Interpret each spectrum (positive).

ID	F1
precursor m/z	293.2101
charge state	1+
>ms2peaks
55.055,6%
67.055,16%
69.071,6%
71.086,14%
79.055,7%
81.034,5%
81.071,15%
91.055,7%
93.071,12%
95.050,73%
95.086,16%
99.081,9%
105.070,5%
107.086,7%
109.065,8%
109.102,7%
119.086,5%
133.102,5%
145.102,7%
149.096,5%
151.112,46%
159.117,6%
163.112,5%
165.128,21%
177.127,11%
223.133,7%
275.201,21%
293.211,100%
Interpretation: Composition C18H29O3+; not identified further. (p = 1.00). RT = 10.9 min.
Annotated peaks: 293.211: C18H29O3+ (precursor); 275.201: C18H27O2+ (loss of H2O); 223.133: C13H19O3+ (loss of C5H10); 177.127: C12H17O+; 165.128: C11H17O+; 163.112: C11H15O+; 159.117: C12H15+; 151.112: C10H15O+; 149.096: C10H13O+; 145.102: C11H13+; 133.102: C10H13+; 119.086: C9H11+; 109.102: C8H13+; 109.065: C7H9O+; 107.086: C8H11+; 105.070: C8H9+; 99.081: C6H11O+; 95.086: C7H11+; 95.050: C6H7O+; 93.071: C7H9+; 91.055: C7H7+; 81.071: C6H9+; 81.034: C5H5O+; 79.055: C6H7+; 71.086: C5H11+; 69.071: C5H9+; 67.055: C5H7+; 55.055: C4H7+

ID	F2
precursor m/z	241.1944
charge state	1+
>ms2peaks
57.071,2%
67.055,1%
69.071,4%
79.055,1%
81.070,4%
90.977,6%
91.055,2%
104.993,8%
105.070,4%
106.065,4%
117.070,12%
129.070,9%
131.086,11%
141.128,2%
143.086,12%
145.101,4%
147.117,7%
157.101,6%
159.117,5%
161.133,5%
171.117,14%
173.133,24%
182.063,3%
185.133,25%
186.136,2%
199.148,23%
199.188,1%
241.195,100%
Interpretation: Composition C18H25+; not identified further. (p = 0.99). RT = 11.8 min.
Annotated peaks: 241.195: C18H25+ (precursor); 199.148: C15H19+ (loss of C3H6); 185.133: C14H17+ (loss of C4H8); 173.133: C13H17+ (loss of C5H8); 171.117: C13H15+ (loss of C5H10); 161.133: C12H17+ (loss of C6H8); 159.117: C12H15+ (loss of C6H10); 157.101: C12H13+ (loss of C6H12); 147.117: C11H15+ (loss of C7H10); 145.101: C11H13+ (loss of C7H12); 143.086: C11H11+ (loss of C7H14); 131.086: C10H11+; 129.070: C10H9+; 117.070: C9H9+; 105.070: C8H9+; 91.055: C7H7+; 81.070: C6H9+; 79.055: C6H7+; 69.071: C5H9+; 67.055: C5H7+; 57.071: C4H9+

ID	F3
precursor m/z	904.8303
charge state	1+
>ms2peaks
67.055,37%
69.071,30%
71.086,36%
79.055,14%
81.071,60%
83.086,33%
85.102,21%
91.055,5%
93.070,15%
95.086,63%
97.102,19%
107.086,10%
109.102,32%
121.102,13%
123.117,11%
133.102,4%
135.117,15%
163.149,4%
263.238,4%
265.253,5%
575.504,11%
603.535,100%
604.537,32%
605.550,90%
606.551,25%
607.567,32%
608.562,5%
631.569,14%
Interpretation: Composition C57H110NO6+; not identified further. Class: Glycerolipids. (p = 1.00). RT = 13.5 min.
Annotated peaks: 631.569: C41H75O4+; 608.562: C38H74NO4+; 607.567: C39H75O4+; 605.550: C39H73O4+; 603.535: C39H71O4+; 575.504: C37H67O4+; 265.253: C18H33O+; 263.238: C18H31O+; 135.117: C10H15+; 123.117: C9H15+; 121.102: C9H13+; 109.102: C8H13+; 107.086: C8H11+; 97.102: C7H13+; 95.086: C7H11+; 93.070: C7H9+; 91.055: C7H7+; 85.102: C6H13+; 83.086: C6H11+; 81.071: C6H9+; 79.055: C6H7+; 71.086: C5H11+; 69.071: C5H9+; 67.055: C5H7+

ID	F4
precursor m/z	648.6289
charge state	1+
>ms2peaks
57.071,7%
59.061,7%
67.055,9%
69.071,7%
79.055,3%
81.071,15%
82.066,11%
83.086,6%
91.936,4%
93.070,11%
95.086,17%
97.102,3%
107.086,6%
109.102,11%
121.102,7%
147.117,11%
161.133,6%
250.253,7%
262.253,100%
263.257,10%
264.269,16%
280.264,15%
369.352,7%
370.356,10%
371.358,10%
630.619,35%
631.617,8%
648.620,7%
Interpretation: Ion C42H82NO3+, likely [M+H]+ of C42H81NO3; structure open. (p = 0.96). RT = 11.6 min.
Annotated peaks: 630.619: C42H80NO2+ (loss of H2O); 280.264: C18H34NO+; 264.269: C18H34N+; 262.253: C18H32N+; 250.253: C17H32N+; 161.133: C12H17+; 147.117: C11H15+; 121.102: C9H13+; 109.102: C8H13+; 107.086: C8H11+; 95.086: C7H11+; 93.070: C7H9+; 83.086: C6H11+; 82.066: C5H8N+; 81.071: C6H9+; 69.071: C5H9+; 67.055: C5H7+; 57.071: C4H9+

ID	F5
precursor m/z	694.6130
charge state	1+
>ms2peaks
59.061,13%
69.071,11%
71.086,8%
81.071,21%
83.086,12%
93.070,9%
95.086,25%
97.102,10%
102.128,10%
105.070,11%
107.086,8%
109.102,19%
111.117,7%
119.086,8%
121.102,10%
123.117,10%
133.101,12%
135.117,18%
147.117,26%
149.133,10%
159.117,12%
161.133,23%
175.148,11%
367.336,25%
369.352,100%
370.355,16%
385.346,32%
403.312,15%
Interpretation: Ion C46H80NO3+, likely [M+NH4]+ of C46H76O3; structure open. Class: Steroids and steroid derivatives. (p = 0.99). RT = 12.3 min.
Annotated peaks: 385.346: C27H45O+; 369.352: C27H45+; 367.336: C27H43+; 175.148: C13H19+; 161.133: C12H17+; 159.117: C12H15+; 149.133: C11H17+; 147.117: C11H15+; 135.117: C10H15+; 133.101: C10H13+; 123.117: C9H15+; 121.102: C9H13+; 119.086: C9H11+; 111.117: C8H15+; 109.102: C8H13+; 107.086: C8H11+; 105.070: C8H9+; 97.102: C7H13+; 95.086: C7H11+; 93.070: C7H9+; 83.086: C6H11+; 81.071: C6H9+; 71.086: C5H11+; 69.071: C5H9+

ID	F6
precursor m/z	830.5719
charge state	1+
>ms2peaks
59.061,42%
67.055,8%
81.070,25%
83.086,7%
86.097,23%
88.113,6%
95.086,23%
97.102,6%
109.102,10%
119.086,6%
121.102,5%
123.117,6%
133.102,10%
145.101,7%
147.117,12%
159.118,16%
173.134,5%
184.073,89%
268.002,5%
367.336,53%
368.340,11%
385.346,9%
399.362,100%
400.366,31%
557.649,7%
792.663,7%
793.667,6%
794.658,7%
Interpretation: Level 3: PC 40:8 | C48H80NO8P | [M+H]+. Only the total of carbons and double bonds is known. RT = 12.6 min.
Annotated peaks: 399.362: C28H47O+; 385.346: C27H45O+; 367.336: C27H43+; 268.002: C10H7NO6P+; 173.134: C13H17+; 159.118: C12H15+; 147.117: C11H15+; 145.101: C11H13+; 133.102: C10H13+; 123.117: C9H15+; 121.102: C9H13+; 119.086: C9H11+; 109.102: C8H13+; 97.102: C7H13+; 95.086: C7H11+; 88.113: C5H14N+; 86.097: C5H12N+; 83.086: C6H11+; 81.070: C6H9+; 67.055: C5H7+

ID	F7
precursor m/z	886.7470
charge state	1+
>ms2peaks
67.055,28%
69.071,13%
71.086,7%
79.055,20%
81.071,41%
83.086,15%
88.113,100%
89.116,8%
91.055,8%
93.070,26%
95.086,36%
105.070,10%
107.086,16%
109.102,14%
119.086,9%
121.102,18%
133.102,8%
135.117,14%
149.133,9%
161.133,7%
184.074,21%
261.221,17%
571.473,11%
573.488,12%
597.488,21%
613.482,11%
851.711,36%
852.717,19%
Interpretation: Composition C55H100NO7+; not identified further. (p = 0.92). RT = 11.4 min.
Annotated peaks: 852.717: C54H94NO6+ (loss of CH6O); 851.711: C55H95O6+ (loss of H2O + NH3); 613.482: C39H65O5+; 597.488: C39H65O4+; 573.488: C37H65O4+; 571.473: C37H63O4+; 261.221: C18H29O+; 161.133: C12H17+; 149.133: C11H17+; 135.117: C10H15+; 133.102: C10H13+; 121.102: C9H13+; 119.086: C9H11+; 109.102: C8H13+; 107.086: C8H11+; 105.070: C8H9+; 95.086: C7H11+; 93.070: C7H9+; 91.055: C7H7+; 83.086: C6H11+; 81.071: C6H9+; 79.055: C6H7+; 71.086: C5H11+; 69.071: C5H9+; 67.055: C5H7+

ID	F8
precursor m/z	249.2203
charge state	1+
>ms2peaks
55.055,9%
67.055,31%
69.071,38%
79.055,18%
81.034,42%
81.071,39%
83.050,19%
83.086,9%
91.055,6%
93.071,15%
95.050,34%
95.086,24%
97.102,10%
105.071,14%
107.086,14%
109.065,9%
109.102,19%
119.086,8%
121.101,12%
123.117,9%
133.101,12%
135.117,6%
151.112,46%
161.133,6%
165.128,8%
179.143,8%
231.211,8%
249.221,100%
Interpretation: Composition C17H29O+; not identified further. (p = 1.00). RT = 11.9 min.
Annotated peaks: 249.221: C17H29O+ (precursor); 231.211: C17H27+ (loss of H2O); 179.143: C12H19O+ (loss of C5H10); 165.128: C11H17O+ (loss of C6H12); 161.133: C12H17+ (loss of C5H12O); 151.112: C10H15O+ (loss of C7H14); 135.117: C10H15+; 133.101: C10H13+; 123.117: C9H15+; 121.101: C9H13+; 119.086: C9H11+; 109.102: C8H13+; 109.065: C7H9O+; 107.086: C8H11+; 105.071: C8H9+; 97.102: C7H13+; 95.086: C7H11+; 95.050: C6H7O+; 93.071: C7H9+; 91.055: C7H7+; 83.086: C6H11+; 83.050: C5H7O+; 81.071: C6H9+; 81.034: C5H5O+; 79.055: C6H7+; 69.071: C5H9+; 67.055: C5H7+; 55.055: C4H7+

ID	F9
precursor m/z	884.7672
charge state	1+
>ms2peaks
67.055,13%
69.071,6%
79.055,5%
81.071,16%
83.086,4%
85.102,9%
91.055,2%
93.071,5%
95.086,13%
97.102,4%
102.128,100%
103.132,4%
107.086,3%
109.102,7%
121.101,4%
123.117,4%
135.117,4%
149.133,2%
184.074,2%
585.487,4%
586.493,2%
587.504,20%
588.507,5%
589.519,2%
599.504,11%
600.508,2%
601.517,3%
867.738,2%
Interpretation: Composition C56H102NO6+; not identified further. Class: Glycerolipids. (p = 1.00). RT = 12.7 min.
Annotated peaks: 599.504: C39H67O4+; 587.504: C38H67O4+; 135.117: C10H15+; 109.102: C8H13+; 95.086: C7H11+; 93.071: C7H9+; 85.102: C6H13+; 83.086: C6H11+; 81.071: C6H9+; 79.055: C6H7+; 69.071: C5H9+; 67.055: C5H7+

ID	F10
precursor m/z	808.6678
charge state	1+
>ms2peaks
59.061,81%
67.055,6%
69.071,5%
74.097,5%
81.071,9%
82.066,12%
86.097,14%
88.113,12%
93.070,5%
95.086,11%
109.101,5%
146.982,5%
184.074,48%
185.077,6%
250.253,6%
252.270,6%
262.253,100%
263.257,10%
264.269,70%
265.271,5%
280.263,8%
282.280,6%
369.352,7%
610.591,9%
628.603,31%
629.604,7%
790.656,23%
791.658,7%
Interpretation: Lipid: HexCer 42:3;O2 (C48H89NO8, [M+H]+). RT = 10.7 min.
Annotated peaks: 790.656: C48H88NO7+ (loss of H2O); 369.352: C27H45+; 282.280: C18H36NO+; 280.263: C18H34NO+; 264.269: C18H34N+; 262.253: C18H32N+; 252.270: C17H34N+; 250.253: C17H32N+; 109.101: C8H13+; 95.086: C7H11+; 93.070: C7H9+; 88.113: C5H14N+; 82.066: C5H8N+; 81.071: C6H9+; 74.097: C4H12N+; 69.071: C5H9+; 67.055: C5H7+

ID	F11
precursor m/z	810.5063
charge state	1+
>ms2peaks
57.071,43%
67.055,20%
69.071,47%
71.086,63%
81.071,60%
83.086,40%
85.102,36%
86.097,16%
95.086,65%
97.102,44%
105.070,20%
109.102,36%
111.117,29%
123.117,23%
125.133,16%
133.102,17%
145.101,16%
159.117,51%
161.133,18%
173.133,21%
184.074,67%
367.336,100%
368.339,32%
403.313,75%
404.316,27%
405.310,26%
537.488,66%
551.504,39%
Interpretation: Formula only (level 4): ion C47H73NO8P+; adduct uncertain. RT = 13.1 min.
Annotated peaks: 551.504: C35H67O4+; 537.488: C34H65O4+; 367.336: C27H43+; 173.133: C13H17+; 161.133: C12H17+; 159.117: C12H15+; 145.101: C11H13+; 133.102: C10H13+; 125.133: C9H17+; 123.117: C9H15+; 111.117: C8H15+; 109.102: C8H13+; 105.070: C8H9+; 97.102: C7H13+; 95.086: C7H11+; 86.097: C5H12N+; 85.102: C6H13+; 83.086: C6H11+; 81.071: C6H9+; 71.086: C5H11+; 69.071: C5H9+; 67.055: C5H7+; 57.071: C4H9+

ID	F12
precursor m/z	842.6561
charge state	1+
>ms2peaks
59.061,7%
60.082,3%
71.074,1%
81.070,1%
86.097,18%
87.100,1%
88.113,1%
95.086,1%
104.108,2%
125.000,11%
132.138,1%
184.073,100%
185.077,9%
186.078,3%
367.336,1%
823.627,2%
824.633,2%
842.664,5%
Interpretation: Ion C48H93NO8P+, likely [M+H]+ of C48H92NO8P; structure open. Class: Glycerophospholipids. (p = 0.97). RT = 10.9 min.
Annotated peaks: 842.664: C48H93NO8P+ (precursor); 125.000: C2H6O4P+; 86.097: C5H12N+

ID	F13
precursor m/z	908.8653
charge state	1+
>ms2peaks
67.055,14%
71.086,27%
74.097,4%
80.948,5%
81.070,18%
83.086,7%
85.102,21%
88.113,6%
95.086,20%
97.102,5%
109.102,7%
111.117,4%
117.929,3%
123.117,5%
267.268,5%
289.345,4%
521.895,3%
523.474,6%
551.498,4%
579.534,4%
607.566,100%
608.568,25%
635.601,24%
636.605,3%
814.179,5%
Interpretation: Composition C57H114NO6+; not identified further. Class: Glycerolipids. (p = 1.00). RT = 14.0 min.
Annotated peaks: 635.601: C41H79O4+; 607.566: C39H75O4+; 523.474: C33H63O4+; 267.268: C18H35O+; 123.117: C9H15+; 111.117: C8H15+; 109.102: C8H13+; 97.102: C7H13+; 95.086: C7H11+; 85.102: C6H13+; 83.086: C6H11+; 81.070: C6H9+; 71.086: C5H11+; 67.055: C5H7+

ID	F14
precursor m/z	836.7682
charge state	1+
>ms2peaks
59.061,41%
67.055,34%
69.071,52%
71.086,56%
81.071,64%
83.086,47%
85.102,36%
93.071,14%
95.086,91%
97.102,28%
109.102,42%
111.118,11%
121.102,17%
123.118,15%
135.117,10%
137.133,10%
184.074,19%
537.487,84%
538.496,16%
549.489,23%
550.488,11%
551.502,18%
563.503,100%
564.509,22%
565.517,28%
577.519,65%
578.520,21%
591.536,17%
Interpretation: Composition C52H102NO6+; not identified further. Class: Glycerolipids. (p = 1.00). RT = 13.1 min.
Annotated peaks: 591.536: C38H71O4+; 577.519: C37H69O4+; 563.503: C36H67O4+; 550.488: C34H64NO4+; 549.489: C35H65O4+; 537.487: C34H65O4+; 137.133: C10H17+; 135.117: C10H15+; 123.118: C9H15+; 121.102: C9H13+; 111.118: C8H15+; 109.102: C8H13+; 97.102: C7H13+; 95.086: C7H11+; 93.071: C7H9+; 85.102: C6H13+; 83.086: C6H11+; 81.071: C6H9+; 71.086: C5H11+; 69.071: C5H9+; 67.055: C5H7+

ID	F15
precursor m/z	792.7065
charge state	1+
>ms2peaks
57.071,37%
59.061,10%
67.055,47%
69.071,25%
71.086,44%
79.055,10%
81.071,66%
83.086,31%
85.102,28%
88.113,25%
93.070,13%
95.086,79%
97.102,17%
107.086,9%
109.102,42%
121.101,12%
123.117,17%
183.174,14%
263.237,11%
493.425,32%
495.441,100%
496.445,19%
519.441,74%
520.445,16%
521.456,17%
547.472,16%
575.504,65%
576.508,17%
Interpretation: Composition C49H94NO6+; not identified further. Class: Glycerolipids. (p = 0.99). RT = 12.4 min.
Annotated peaks: 575.504: C37H67O4+; 547.472: C35H63O4+; 521.456: C33H61O4+; 519.441: C33H59O4+; 495.441: C31H59O4+; 493.425: C31H57O4+; 263.237: C18H31O+; 183.174: C12H23O+; 123.117: C9H15+; 121.101: C9H13+; 109.102: C8H13+; 107.086: C8H11+; 97.102: C7H13+; 95.086: C7H11+; 93.070: C7H9+; 85.102: C6H13+; 83.086: C6H11+; 81.071: C6H9+; 79.055: C6H7+; 71.086: C5H11+; 69.071: C5H9+; 67.055: C5H7+; 57.071: C4H9+

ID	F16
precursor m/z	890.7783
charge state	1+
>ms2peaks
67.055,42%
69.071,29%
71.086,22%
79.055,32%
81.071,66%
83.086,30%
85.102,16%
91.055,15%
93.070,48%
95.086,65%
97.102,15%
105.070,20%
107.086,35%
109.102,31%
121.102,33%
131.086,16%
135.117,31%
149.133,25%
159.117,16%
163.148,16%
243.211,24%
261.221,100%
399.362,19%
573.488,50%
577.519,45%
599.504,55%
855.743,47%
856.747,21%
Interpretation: Composition C55H104NO7+; not identified further. (p = 0.93). RT = 11.9 min.
Annotated peaks: 855.743: C55H99O6+ (loss of H2O + NH3); 577.519: C37H69O4+; 573.488: C37H65O4+; 399.362: C28H47O+; 261.221: C18H29O+; 243.211: C18H27+; 163.148: C12H19+; 159.117: C12H15+; 149.133: C11H17+; 135.117: C10H15+; 131.086: C10H11+; 121.102: C9H13+; 109.102: C8H13+; 107.086: C8H11+; 105.070: C8H9+; 97.102: C7H13+; 95.086: C7H11+; 93.070: C7H9+; 91.055: C7H7+; 85.102: C6H13+; 83.086: C6H11+; 81.071: C6H9+; 79.055: C6H7+; 71.086: C5H11+; 69.071: C5H9+; 67.055: C5H7+

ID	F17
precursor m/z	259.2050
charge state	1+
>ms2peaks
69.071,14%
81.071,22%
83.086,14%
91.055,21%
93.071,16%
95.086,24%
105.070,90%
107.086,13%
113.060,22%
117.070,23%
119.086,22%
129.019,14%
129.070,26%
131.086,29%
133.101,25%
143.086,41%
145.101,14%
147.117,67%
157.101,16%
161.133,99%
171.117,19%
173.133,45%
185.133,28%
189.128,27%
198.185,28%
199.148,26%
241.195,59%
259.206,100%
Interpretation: Composition C18H27O+; not identified further. Class: Fatty Acyls. (p = 1.00). RT = 11.8 min.
Annotated peaks: 259.206: C18H27O+ (precursor); 241.195: C18H25+ (loss of H2O); 199.148: C15H19+ (loss of C3H8O); 189.128: C13H17O+ (loss of C5H10); 185.133: C14H17+ (loss of C4H10O); 173.133: C13H17+ (loss of C5H10O); 171.117: C13H15+ (loss of C5H12O); 161.133: C12H17+ (loss of C6H10O); 157.101: C12H13+; 147.117: C11H15+; 145.101: C11H13+; 143.086: C11H11+; 133.101: C10H13+; 131.086: C10H11+; 129.070: C10H9+; 119.086: C9H11+; 117.070: C9H9+; 107.086: C8H11+; 105.070: C8H9+; 95.086: C7H11+; 93.071: C7H9+; 91.055: C7H7+; 83.086: C6H11+; 81.071: C6H9+; 69.071: C5H9+

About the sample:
Organism: Homo sapiens
Study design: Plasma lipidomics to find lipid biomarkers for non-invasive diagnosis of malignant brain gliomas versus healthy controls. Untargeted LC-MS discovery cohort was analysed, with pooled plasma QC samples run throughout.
Material: plasma
Extract: chloroform/methanol (2:1)
Title: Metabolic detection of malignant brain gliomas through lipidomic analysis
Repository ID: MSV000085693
